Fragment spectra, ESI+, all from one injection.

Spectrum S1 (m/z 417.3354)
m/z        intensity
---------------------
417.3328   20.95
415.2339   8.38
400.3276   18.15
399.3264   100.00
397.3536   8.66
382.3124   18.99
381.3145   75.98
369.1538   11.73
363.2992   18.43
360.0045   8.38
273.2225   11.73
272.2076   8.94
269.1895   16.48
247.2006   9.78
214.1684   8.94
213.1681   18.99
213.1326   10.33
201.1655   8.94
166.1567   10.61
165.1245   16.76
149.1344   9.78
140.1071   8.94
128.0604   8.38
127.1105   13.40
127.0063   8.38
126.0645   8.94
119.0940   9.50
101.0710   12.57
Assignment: Ion formula C27H45O3+; adduct and structure open. Confidence 0.93. Retention time: 298 s.
Ranked candidates for C27H44O3 [M+H]+: Secalciferol, C=C1CCC(O)CC1=CC=C1CCCC2(C)C1CCC2C(C)CCC(O)C(C)(C)O (0.25); Tacalcitol, C=C1C(=CC=C2CCCC3(C)C2CCC3C(C)CCC(O)C(C)C)CC(O)CC1O (0.19); CC(CCCC(C)(C)O)C1CC(=O)C2=C3CCC4CC(O)CCC4(C)C3CCC21C (0.04); other (0.52)

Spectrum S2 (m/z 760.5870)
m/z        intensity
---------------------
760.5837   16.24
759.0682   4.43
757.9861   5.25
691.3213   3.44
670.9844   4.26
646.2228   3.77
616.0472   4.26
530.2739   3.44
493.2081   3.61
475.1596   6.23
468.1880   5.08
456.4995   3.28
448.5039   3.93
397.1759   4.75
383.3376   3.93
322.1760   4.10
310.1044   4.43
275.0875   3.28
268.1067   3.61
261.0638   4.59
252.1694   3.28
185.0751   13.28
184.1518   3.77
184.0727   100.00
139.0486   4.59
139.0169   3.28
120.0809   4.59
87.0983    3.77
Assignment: Fragment formulas: 397.1759 C20H30O6P+, 184.0727 C5H15NO4P+, 120.0809 C8H10N+. [M+H]+ of PC 34:1, C42H82NO8P (rule-based lipid annotation). Retention time: 346 s.

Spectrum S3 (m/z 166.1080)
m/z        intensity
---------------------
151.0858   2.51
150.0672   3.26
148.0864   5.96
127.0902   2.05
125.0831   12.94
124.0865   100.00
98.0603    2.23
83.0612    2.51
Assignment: Fragment formulas: 125.0831 C5H9N4+, 124.0865 C6H10N3+. C7H12N5+; most likely C7H11N5 as [M+H]+. No structure assigned. Likely class: Diazines. Confidence 0.95. Retention time: 558 s.
Ranked candidates for C7H11N5 [M+H]+: 2-(4,6-dimethylpyrimidin-2-yl)guanidine, Cc1cc(C)nc(N=C(N)N)n1 (0.21); 2-(2,6-dimethylpyrimidin-4-yl)guanidine, Cc1cc(N=C(N)N)nc(C)n1 (0.08); other (0.71)

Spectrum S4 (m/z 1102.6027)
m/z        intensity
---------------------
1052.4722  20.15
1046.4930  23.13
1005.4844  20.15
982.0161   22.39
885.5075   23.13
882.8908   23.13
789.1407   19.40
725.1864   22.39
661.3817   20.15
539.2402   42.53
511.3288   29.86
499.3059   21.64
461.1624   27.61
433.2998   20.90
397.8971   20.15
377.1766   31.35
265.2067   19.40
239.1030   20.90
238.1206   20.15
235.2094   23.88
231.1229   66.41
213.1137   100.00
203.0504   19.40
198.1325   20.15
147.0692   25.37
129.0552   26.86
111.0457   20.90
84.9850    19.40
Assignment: Ion formula C51H92NO24+; adduct and structure open. This ion alone may not settle the call. Confidence 0.96. Retention time: 376 s.

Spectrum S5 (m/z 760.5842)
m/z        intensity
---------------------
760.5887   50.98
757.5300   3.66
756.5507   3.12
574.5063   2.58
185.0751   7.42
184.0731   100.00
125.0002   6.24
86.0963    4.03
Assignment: Fragments are those of a phosphatidylcholine. Mass fits PC 34:1, C42H82NO8P, as [M+H]+. Retention time: 400 s.

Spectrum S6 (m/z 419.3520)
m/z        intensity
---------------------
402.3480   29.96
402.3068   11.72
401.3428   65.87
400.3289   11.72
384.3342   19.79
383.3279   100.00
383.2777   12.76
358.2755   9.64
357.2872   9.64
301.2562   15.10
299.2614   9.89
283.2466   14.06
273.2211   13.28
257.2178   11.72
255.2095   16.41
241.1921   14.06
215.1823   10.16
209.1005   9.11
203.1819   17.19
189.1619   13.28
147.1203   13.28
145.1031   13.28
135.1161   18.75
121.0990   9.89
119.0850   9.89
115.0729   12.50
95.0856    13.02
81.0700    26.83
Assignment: Ion formula C27H47O3+; adduct and structure open. Likely class: Steroids and steroid derivatives. Confidence 1.00. Retention time: 311 s.
Ranked candidates for C27H46O3 [M+H]+: 20,22-dihydroxycholesterol, CC(C)CCC(O)C(C)(O)C1CCC2C3CC=C4CC(O)CCC4(C)C3CCC21C (0.18); Secosterol-B, CC(C)CCCC(C)C1CCC2C3C(CCC12C)C1(C)CCC(O)CC1(O)C3C=O (0.04); 6,24S-Dihydroxycholesterol, CC(C)C(O)CCC(C)C1CCC2C3CC(O)=C4CC(O)CCC4(C)C3CCC12C (0.03); other (0.75)

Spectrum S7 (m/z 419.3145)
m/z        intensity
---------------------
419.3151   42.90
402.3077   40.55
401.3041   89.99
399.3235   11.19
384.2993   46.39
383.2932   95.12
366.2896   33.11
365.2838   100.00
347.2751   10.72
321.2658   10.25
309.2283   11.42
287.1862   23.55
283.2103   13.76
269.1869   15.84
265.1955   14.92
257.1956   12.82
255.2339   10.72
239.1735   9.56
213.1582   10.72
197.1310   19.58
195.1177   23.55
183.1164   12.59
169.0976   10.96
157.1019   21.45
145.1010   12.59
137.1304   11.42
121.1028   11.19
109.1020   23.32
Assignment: Ion formula C26H43O4+; adduct and structure open. Confidence 0.96. Retention time: 248 s.
Ranked candidates for C26H42O4 [M+H]+: CCC1C(=O)C2C3CCC(C(C)CCC(=O)O)C3(C)CCC2C2(C)CCC(O)CC12 (0.19); CC(CCCCC(=O)O)C1CCC2C3C(=O)CC4CC(O)CCC4(C)C3CCC12C (in silico) (0.05); other (0.76)

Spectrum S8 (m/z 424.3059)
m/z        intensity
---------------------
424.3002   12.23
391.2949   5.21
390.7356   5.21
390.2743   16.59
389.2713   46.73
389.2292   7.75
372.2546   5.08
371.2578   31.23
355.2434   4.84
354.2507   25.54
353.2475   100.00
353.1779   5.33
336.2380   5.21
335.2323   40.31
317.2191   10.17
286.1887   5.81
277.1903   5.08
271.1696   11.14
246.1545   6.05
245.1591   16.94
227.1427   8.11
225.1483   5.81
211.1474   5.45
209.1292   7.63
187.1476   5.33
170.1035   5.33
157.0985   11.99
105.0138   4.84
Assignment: C24H42NO5+; most likely C24H38O5 as [M+NH4]+. No structure assigned. Likely class: Steroids and steroid derivatives. Confidence 0.93. Retention time: 253 s.
Ranked candidates for C24H38O5 [M+NH4]+: 7-Ketodeoxycholic acid, CC(CCC(=O)O)C1CCC2C3C(=O)CC4CC(O)CCC4(C)C3CC(O)C12C (0.30); 3alpha,12beta-Dihydroxy-11-oxo-5beta-cholan-24-oic Acid, CC(CCC(=O)O)C1CCC2C3CCC4CC(O)CCC4(C)C3C(=O)C(O)C12C (0.04); other (0.66)

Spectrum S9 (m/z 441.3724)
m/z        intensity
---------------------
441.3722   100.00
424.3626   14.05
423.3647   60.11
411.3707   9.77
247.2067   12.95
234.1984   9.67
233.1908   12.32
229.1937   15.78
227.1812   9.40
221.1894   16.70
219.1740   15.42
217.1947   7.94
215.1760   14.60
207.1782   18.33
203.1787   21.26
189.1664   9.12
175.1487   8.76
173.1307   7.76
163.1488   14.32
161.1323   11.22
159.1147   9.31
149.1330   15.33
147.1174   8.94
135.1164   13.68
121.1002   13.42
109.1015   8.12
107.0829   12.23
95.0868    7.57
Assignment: Ion formula C30H49O2+; adduct and structure open. Likely class: Prenol lipids. Confidence 1.00. Retention time: 388 s.

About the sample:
Source: Homo sapiens
Instrument: impact
Study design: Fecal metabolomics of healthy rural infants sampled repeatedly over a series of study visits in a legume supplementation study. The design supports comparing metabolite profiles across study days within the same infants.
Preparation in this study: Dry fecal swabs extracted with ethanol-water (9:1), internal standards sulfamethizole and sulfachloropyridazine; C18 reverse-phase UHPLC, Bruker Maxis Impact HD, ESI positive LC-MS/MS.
Sample: extract: ethanol-water (9:1); time: day 2; material: feces; clinical group: healthy; method: C18 reverse phase, ESI positive, Maxis Impact HD
Title: Malawi Legume Study
